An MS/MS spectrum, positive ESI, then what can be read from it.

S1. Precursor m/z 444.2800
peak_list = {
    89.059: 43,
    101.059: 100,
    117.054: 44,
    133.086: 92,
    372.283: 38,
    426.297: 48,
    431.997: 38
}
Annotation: C19H42NO10+; most likely C19H38O10 as [M+NH4]+. No structure assigned. Confidence 0.93. tR 280 s.
Chance of each structure for C19H38O10 [M+NH4]+: 0.51 CCOC(=O)CCOCCOCCOCCOCCOCCOCCOCCO | 0.04 OCCOCCOCCOCCOCCOCCOCCOCCOCC1CO1 | 0.04 CCOCCOCCOCCOCCOCCOCCOCCOCC(=O)OC | 0.41 something else
Peak assignments: 133.086: C6H13O3+ | 117.054: C5H9O3+ | 101.059: C5H9O2+ | 89.059: C4H9O2+

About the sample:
Source given for the study: environmental samples
MS platform: LTQ Orbitrap Elite
Material: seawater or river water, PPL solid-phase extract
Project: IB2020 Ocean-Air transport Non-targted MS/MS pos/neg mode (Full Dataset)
